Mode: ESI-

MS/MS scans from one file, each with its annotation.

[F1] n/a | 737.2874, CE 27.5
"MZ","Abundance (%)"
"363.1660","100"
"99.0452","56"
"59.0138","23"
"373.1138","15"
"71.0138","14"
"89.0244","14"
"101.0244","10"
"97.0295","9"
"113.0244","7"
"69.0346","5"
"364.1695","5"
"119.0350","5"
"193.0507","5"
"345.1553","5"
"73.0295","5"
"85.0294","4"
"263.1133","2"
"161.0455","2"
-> Best ion formula, uncertain: C32H49O19-. Class: Prenol lipids. Estimated probability 0.89.
Peak formulas, by exact mass: 59.0138 = C2H3O2-; 69.0346 = C4H5O-; 71.0138 = C3H3O2-; 73.0295 = C3H5O2-; 89.0244 = C3H5O3-; 97.0295 = C5H5O2-; 99.0452 = C5H7O2-; 101.0244 = C4H5O3-; 113.0244 = C5H5O3-; 119.0350 = C4H7O4-; 193.0507 = C10H9O4-; 345.1553 = C16H25O8-; 363.1660 = C16H27O9-; 373.1138 = C16H21O10-

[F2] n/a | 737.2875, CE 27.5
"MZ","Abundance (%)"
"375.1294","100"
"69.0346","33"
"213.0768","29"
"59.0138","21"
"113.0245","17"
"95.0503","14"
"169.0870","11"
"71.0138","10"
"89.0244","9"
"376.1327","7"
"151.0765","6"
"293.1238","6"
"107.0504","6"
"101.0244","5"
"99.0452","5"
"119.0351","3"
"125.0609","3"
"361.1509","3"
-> Best ion formula, uncertain: C32H49O19-. Estimated probability 0.59.
Peak formulas, by exact mass: 59.0138 = C2H3O2-; 69.0346 = C4H5O-; 71.0138 = C3H3O2-; 89.0244 = C3H5O3-; 95.0503 = C6H7O-; 99.0452 = C5H7O2-; 101.0244 = C4H5O3-; 107.0504 = C7H7O-; 113.0245 = C5H5O3-; 151.0765 = C9H11O2-; 169.0870 = C9H13O3-; 213.0768 = C10H13O5-; 293.1238 = C12H21O8-; 375.1294 = C16H23O10-

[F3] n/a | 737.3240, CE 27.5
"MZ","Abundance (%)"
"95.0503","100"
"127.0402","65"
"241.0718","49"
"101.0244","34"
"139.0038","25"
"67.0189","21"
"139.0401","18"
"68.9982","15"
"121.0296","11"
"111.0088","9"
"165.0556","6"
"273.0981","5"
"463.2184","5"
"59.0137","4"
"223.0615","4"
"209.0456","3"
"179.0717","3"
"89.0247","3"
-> Formula C32H52O16 ([M+HCOO]-), rings plus double bonds: 7. No structure assigned.
Peak formulas, by exact mass: 67.0189 = C4H3O-; 68.9982 = C3HO2-; 95.0503 = C6H7O-; 101.0244 = C4H5O3-; 111.0088 = C5H3O3-; 121.0296 = C7H5O2-; 127.0402 = C6H7O3-; 139.0401 = C7H7O3-; 165.0556 = C9H9O3-; 241.0718 = C11H13O6-; 273.0981 = C12H17O7-; 463.2184 = C21H35O11-

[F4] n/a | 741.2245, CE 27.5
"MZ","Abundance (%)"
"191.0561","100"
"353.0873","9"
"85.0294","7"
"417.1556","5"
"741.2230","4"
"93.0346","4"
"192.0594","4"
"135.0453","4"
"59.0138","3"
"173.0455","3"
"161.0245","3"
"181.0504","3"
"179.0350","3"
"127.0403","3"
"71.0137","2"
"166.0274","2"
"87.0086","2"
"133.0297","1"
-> Ion formula C33H41O19-; adduct and structure open. Estimated probability 0.95.
Peak formulas, by exact mass: 85.0294 = C4H5O2-; 93.0346 = C6H5O-; 191.0561 = C7H11O6-; 417.1556 = C22H25O8-; 741.2230 = C33H41O19- (precursor)

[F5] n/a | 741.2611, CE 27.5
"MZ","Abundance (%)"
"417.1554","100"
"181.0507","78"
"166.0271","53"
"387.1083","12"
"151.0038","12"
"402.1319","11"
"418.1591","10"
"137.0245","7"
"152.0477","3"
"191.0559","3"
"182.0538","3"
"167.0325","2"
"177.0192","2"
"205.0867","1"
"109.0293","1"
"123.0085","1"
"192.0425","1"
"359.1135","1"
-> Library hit: Eleutheroside E; C34H46O18; [M-H]-; O1C(CO)C(O)C(O)C(O)C1Oc1c(OC)cc(C2OCC3C(c4cc(OC)c(OC5OC(CO)C(O)C(O)C5O)c(OC)c4)OCC23)cc1OC. Isomers are not excluded.
Peak formulas, by exact mass: 166.0271 = C8H6O4-•; 181.0507 = C9H9O4-; 205.0867 = C12H13O3-; 387.1083 = C20H19O8-; 402.1319 = C21H22O8-•; 417.1554 = C22H25O8-

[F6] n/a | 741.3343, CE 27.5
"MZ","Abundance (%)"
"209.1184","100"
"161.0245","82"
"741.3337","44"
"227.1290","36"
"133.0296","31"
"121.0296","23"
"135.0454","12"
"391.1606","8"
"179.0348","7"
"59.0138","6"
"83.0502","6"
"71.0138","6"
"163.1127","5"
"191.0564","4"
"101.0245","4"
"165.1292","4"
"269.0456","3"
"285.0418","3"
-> Best ion formula, uncertain: C36H53O16-. Estimated probability 0.87.
Peak formulas, by exact mass: 59.0138 = C2H3O2-; 71.0138 = C3H3O2-; 83.0502 = C5H7O-; 121.0296 = C7H5O2-; 133.0296 = C8H5O2-; 135.0454 = C8H7O2-; 161.0245 = C9H5O3-; 163.1127 = C11H15O-; 179.0348 = C9H7O4-; 209.1184 = C12H17O3-; 227.1290 = C12H19O4-; 391.1606 = C17H27O10-; 741.3337 = C36H53O16- (precursor)

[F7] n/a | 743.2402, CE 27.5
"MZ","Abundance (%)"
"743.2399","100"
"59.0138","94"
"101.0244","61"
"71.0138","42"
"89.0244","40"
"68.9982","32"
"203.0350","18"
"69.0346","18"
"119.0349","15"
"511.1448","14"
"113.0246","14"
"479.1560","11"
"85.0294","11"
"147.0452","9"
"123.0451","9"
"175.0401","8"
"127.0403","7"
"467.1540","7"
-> Formula C33H44O19 ([M-H]-), rings plus double bonds: 12. No structure assigned.
Peak formulas, by exact mass: 59.0138 = C2H3O2-; 68.9982 = C3HO2-; 69.0346 = C4H5O-; 71.0138 = C3H3O2-; 85.0294 = C4H5O2-; 89.0244 = C3H5O3-; 101.0244 = C4H5O3-; 113.0246 = C5H5O3-; 119.0349 = C4H7O4-; 123.0451 = C7H7O2-; 127.0403 = C6H7O3-; 147.0452 = C9H7O2-; 175.0401 = C10H7O3-; 203.0350 = C11H7O4-; 479.1560 = C23H27O11-; 743.2399 = C33H43O19- (precursor)

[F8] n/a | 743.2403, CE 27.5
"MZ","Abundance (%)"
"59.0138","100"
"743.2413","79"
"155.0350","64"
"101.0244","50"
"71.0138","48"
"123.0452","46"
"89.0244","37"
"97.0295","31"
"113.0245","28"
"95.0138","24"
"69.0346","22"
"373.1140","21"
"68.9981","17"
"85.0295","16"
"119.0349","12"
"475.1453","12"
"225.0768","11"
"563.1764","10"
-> Best formula C33H44O19 as [M-H]-; not identified further.
Peak formulas, by exact mass: 59.0138 = C2H3O2-; 68.9981 = C3HO2-; 69.0346 = C4H5O-; 71.0138 = C3H3O2-; 85.0295 = C4H5O2-; 89.0244 = C3H5O3-; 95.0138 = C5H3O2-; 97.0295 = C5H5O2-; 101.0244 = C4H5O3-; 113.0245 = C5H5O3-; 119.0349 = C4H7O4-; 123.0452 = C7H7O2-; 155.0350 = C7H7O4-; 225.0768 = C11H13O5-; 373.1140 = C16H21O10-; 475.1453 = C20H27O13-; 743.2413 = C33H43O19- (precursor)

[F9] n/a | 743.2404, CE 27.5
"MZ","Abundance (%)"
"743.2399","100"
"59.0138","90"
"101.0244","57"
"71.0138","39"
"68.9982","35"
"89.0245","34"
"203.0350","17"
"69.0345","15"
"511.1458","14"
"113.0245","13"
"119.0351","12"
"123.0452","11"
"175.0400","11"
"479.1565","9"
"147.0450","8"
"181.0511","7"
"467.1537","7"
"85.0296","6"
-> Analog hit: Nuezhenide | CC=C1C(OC2OC(CO)C(O)C(O)C2O)OC=C(C(=O)OC)C1CC(=O)OCC1OC(OCCc2ccc(O)cc2)C(O)C(O)C1O | [M-H]- | delta +58.0055 | +C2H2O2. (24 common, 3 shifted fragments) That gives C33H44O19 ([M-H]-). The formula is firmer than the structure.
Peak formulas, by exact mass: 59.0138 = C2H3O2-; 68.9982 = C3HO2-; 69.0345 = C4H5O-; 71.0138 = C3H3O2-; 85.0296 = C4H5O2-; 89.0245 = C3H5O3-; 101.0244 = C4H5O3-; 113.0245 = C5H5O3-; 119.0351 = C4H7O4-; 123.0452 = C7H7O2-; 181.0511 = C9H9O4-; 479.1565 = C23H27O11-; 511.1458 = C23H27O13-; 743.2399 = C33H43O19- (precursor)

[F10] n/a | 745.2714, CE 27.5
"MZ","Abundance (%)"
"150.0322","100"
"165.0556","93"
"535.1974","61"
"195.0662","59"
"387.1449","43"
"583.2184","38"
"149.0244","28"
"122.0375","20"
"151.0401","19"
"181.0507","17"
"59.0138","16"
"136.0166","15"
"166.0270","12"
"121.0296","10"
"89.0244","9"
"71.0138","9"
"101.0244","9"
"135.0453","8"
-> C37H45O16-; most likely C37H46O16 as [M-H]-. No structure assigned. Estimated probability 0.99.
Peak formulas, by exact mass: 59.0138 = C2H3O2-; 71.0138 = C3H3O2-; 89.0244 = C3H5O3-; 101.0244 = C4H5O3-; 121.0296 = C7H5O2-; 122.0375 = C7H6O2-•; 135.0453 = C8H7O2-; 136.0166 = C7H4O3-•; 149.0244 = C8H5O3-; 150.0322 = C8H6O3-•; 151.0401 = C8H7O3-; 165.0556 = C9H9O3-; 166.0270 = C8H6O4-•; 181.0507 = C9H9O4-; 195.0662 = C10H11O4-; 387.1449 = C21H23O7-; 535.1974 = C30H31O9-; 583.2184 = C31H35O11-

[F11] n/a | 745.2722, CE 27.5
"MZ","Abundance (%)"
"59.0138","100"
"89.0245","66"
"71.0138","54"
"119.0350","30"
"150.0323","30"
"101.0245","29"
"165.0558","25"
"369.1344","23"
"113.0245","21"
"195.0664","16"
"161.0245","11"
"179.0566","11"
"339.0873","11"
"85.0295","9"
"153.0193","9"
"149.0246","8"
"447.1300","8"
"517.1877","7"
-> C37H45O16-; most likely C37H46O16 as [M-H]-. No structure assigned. Estimated probability 0.97.
Peak formulas, by exact mass: 59.0138 = C2H3O2-; 71.0138 = C3H3O2-; 85.0295 = C4H5O2-; 89.0245 = C3H5O3-; 101.0245 = C4H5O3-; 113.0245 = C5H5O3-; 119.0350 = C4H7O4-; 149.0246 = C8H5O3-; 150.0323 = C8H6O3-•; 153.0193 = C7H5O4-; 161.0245 = C9H5O3-; 165.0558 = C9H9O3-; 179.0566 = C6H11O6-; 195.0664 = C10H11O4-; 339.0873 = C19H15O6-; 369.1344 = C21H21O6-; 447.1300 = C22H23O10-; 517.1877 = C30H29O8-

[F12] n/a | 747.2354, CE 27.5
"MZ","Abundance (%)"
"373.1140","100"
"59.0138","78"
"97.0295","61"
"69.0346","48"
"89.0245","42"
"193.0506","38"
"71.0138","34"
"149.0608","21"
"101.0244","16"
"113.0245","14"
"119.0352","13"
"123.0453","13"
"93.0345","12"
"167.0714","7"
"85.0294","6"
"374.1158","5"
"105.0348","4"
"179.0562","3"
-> Ion formula C32H43O20-; adduct and structure open. Estimated probability 1.00.
Peak formulas, by exact mass: 59.0138 = C2H3O2-; 69.0346 = C4H5O-; 71.0138 = C3H3O2-; 85.0294 = C4H5O2-; 89.0245 = C3H5O3-; 93.0345 = C6H5O-; 97.0295 = C5H5O2-; 101.0244 = C4H5O3-; 113.0245 = C5H5O3-; 119.0352 = C4H7O4-; 123.0453 = C7H7O2-; 149.0608 = C9H9O2-; 167.0714 = C9H11O3-; 193.0506 = C10H9O4-; 373.1140 = C16H21O10-

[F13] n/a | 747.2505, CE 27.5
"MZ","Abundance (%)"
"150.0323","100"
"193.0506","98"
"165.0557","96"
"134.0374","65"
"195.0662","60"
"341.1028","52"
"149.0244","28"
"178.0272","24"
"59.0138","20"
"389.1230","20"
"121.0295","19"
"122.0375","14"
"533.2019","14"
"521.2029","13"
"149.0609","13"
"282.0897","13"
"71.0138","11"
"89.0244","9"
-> Ion formula C36H43O17-; adduct and structure open. Estimated probability 0.91.
Peak formulas, by exact mass: 59.0138 = C2H3O2-; 71.0138 = C3H3O2-; 89.0244 = C3H5O3-; 121.0295 = C7H5O2-; 122.0375 = C7H6O2-•; 134.0374 = C8H6O2-•; 149.0244 = C8H5O3-; 149.0609 = C9H9O2-; 150.0323 = C8H6O3-•; 165.0557 = C9H9O3-; 178.0272 = C9H6O4-•; 193.0506 = C10H9O4-; 195.0662 = C10H11O4-; 282.0897 = C17H14O4-•; 341.1028 = C19H17O6-; 521.2029 = C26H33O11-

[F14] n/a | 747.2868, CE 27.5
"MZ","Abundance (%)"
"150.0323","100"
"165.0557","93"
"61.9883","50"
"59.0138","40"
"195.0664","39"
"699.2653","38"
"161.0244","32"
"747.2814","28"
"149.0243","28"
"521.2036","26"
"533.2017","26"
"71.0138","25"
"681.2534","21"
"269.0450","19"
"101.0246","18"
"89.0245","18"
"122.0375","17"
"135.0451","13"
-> Ion formula C37H47O16-; adduct and structure open. Estimated probability 0.99.
Peak formulas, by exact mass: 59.0138 = C2H3O2-; 71.0138 = C3H3O2-; 89.0245 = C3H5O3-; 101.0246 = C4H5O3-; 122.0375 = C7H6O2-•; 135.0451 = C8H7O2-; 149.0243 = C8H5O3-; 150.0323 = C8H6O3-•; 161.0244 = C9H5O3-; 165.0557 = C9H9O3-; 195.0664 = C10H11O4-; 521.2036 = C26H33O11-; 699.2653 = C36H43O14-; 747.2814 = C37H47O16- (precursor)

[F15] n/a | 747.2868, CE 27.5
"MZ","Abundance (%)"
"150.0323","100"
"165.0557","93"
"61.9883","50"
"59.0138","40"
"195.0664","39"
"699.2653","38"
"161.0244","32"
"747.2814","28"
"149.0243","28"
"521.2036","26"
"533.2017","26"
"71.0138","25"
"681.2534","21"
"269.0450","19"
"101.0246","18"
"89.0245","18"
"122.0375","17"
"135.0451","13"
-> Ion formula C37H47O16-; adduct and structure open. Estimated probability 0.99.
Peak formulas, by exact mass: 59.0138 = C2H3O2-; 71.0138 = C3H3O2-; 89.0245 = C3H5O3-; 101.0246 = C4H5O3-; 122.0375 = C7H6O2-•; 135.0451 = C8H7O2-; 149.0243 = C8H5O3-; 150.0323 = C8H6O3-•; 161.0244 = C9H5O3-; 165.0557 = C9H9O3-; 195.0664 = C10H11O4-; 521.2036 = C26H33O11-; 699.2653 = C36H43O14-; 747.2814 = C37H47O16- (precursor)

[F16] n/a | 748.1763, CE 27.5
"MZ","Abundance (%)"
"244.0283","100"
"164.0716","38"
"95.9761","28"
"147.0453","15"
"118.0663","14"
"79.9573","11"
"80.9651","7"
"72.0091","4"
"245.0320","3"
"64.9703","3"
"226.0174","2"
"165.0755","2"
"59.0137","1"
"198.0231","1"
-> Unassigned.

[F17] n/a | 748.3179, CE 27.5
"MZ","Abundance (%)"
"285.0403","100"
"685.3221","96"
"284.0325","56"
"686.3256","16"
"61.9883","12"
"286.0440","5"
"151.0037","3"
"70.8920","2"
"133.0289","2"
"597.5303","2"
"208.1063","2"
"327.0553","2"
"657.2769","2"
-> Unassigned.

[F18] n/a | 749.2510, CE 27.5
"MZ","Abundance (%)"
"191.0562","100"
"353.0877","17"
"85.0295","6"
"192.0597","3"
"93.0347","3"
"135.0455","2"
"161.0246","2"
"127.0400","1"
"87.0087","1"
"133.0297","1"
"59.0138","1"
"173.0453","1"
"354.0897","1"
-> Formula only (level 4): ion C32H45O20-; adduct uncertain.
Peak formulas, by exact mass: 85.0295 = C4H5O2-; 191.0562 = C7H11O6-; 353.0877 = C16H17O9-

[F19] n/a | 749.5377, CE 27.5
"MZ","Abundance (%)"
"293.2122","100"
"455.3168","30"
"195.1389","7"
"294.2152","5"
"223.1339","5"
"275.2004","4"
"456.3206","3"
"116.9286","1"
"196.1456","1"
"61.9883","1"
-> Not annotated.

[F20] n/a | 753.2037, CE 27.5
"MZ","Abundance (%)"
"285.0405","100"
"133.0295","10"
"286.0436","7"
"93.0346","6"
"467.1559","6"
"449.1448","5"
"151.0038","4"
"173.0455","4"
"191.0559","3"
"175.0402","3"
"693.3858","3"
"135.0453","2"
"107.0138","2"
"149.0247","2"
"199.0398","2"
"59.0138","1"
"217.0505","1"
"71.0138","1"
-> Best ion formula, uncertain: C37H37O17-. Estimated probability 0.69.
Peak formulas, by exact mass: 93.0346 = C6H5O-; 133.0295 = C8H5O2-; 173.0455 = C7H9O5-; 285.0405 = C15H9O6-; 467.1559 = C22H27O11-

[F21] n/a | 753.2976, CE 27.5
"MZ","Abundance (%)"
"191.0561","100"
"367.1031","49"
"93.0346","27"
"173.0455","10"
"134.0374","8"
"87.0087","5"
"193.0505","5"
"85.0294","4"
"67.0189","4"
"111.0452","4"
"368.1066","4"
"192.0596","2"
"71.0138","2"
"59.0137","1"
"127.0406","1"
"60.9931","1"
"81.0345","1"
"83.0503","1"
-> Best ion formula, uncertain: C36H49O17-. Estimated probability 0.57.
Peak formulas, by exact mass: 67.0189 = C4H3O-; 85.0294 = C4H5O2-; 87.0087 = C3H3O3-; 93.0346 = C6H5O-; 173.0455 = C7H9O5-; 191.0561 = C7H11O6-; 193.0505 = C10H9O4-; 367.1031 = C17H19O9-

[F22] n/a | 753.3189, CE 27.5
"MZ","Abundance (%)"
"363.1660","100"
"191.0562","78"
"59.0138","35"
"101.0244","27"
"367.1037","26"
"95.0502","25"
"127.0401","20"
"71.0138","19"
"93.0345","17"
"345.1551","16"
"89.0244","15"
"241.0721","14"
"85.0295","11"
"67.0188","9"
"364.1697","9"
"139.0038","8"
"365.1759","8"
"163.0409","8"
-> Best ion formula, uncertain: C33H53O19-. Estimated probability 0.62.
Peak formulas, by exact mass: 59.0138 = C2H3O2-; 67.0188 = C4H3O-; 71.0138 = C3H3O2-; 85.0295 = C4H5O2-; 89.0244 = C3H5O3-; 93.0345 = C6H5O-; 95.0502 = C6H7O-; 101.0244 = C4H5O3-; 127.0401 = C6H7O3-; 163.0409 = C9H7O3-; 191.0562 = C7H11O6-; 241.0721 = C11H13O6-; 363.1660 = C16H27O9-; 365.1759 = C23H25O4-; 367.1037 = C17H19O9-

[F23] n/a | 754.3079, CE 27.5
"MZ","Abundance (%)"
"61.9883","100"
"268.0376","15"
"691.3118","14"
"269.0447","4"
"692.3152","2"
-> No confident match or formula.

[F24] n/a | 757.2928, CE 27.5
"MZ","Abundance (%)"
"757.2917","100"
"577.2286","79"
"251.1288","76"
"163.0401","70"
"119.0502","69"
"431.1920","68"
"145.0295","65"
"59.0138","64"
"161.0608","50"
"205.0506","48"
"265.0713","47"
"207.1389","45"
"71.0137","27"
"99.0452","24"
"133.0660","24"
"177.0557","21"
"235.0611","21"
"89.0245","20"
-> Best ion formula, uncertain: C35H49O18-. Estimated probability 0.87.
Peak formulas, by exact mass: 59.0138 = C2H3O2-; 71.0137 = C3H3O2-; 89.0245 = C3H5O3-; 99.0452 = C5H7O2-; 119.0502 = C8H7O-; 133.0660 = C9H9O-; 145.0295 = C9H5O2-; 161.0608 = C10H9O2-; 163.0401 = C9H7O3-; 177.0557 = C10H9O3-; 205.0506 = C11H9O4-; 207.1389 = C13H19O2-; 235.0611 = C12H11O5-; 251.1288 = C14H19O4-; 431.1920 = C20H31O10-; 577.2286 = C29H37O12-; 757.2917 = C35H49O18- (precursor)

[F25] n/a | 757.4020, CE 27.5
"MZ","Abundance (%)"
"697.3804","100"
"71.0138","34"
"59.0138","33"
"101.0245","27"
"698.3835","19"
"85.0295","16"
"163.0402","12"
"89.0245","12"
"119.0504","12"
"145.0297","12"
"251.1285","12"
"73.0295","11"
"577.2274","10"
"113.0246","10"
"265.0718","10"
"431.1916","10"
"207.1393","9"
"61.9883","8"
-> Ion formula C38H61O15-; adduct and structure open. Estimated probability 0.96.
Peak formulas, by exact mass: 59.0138 = C2H3O2-; 71.0138 = C3H3O2-; 73.0295 = C3H5O2-; 85.0295 = C4H5O2-; 89.0245 = C3H5O3-; 101.0245 = C4H5O3-; 113.0246 = C5H5O3-; 119.0504 = C8H7O-; 145.0297 = C9H5O2-; 163.0402 = C9H7O3-; 207.1393 = C13H19O2-; 251.1285 = C14H19O4-; 265.0718 = C13H13O6-; 697.3804 = C36H57O13-

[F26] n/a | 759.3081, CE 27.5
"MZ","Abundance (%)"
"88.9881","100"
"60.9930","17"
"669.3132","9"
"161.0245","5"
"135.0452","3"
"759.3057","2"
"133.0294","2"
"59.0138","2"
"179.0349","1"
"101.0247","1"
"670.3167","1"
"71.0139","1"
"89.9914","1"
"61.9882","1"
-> Level 4: C35H51O18-.
Peak formulas, by exact mass: 60.9930 = CHO3-; 88.9881 = C2HO4-; 161.0245 = C9H5O3-; 669.3132 = C33H49O14-; 759.3057 = C35H51O18- (precursor)

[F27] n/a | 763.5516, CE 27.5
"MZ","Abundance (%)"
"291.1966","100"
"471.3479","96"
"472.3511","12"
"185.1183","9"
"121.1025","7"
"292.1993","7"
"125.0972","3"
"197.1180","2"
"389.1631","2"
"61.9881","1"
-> No annotation.

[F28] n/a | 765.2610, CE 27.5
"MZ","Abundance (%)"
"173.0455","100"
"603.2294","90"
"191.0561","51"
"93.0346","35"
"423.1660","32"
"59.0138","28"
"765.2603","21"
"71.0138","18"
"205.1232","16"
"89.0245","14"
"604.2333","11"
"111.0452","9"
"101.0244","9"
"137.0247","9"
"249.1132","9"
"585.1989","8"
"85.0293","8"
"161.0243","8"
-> C36H45O18-; most likely C36H46O18 as [M-H]-. No structure assigned. Estimated probability 0.98.
Peak formulas, by exact mass: 59.0138 = C2H3O2-; 71.0138 = C3H3O2-; 85.0293 = C4H5O2-; 89.0245 = C3H5O3-; 93.0346 = C6H5O-; 101.0244 = C4H5O3-; 111.0452 = C6H7O2-; 137.0247 = C7H5O3-; 161.0243 = C9H5O3-; 173.0455 = C7H9O5-; 191.0561 = C7H11O6-; 205.1232 = C13H17O2-; 249.1132 = C14H17O4-; 423.1660 = C21H27O9-; 585.1989 = C30H33O12-; 603.2294 = C27H39O15-; 765.2603 = C36H45O18- (precursor)

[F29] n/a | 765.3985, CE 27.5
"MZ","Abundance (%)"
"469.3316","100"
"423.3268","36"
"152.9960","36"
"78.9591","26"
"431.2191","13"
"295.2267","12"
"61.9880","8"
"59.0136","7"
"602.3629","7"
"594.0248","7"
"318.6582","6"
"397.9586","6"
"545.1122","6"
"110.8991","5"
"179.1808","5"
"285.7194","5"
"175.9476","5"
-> Unknown.
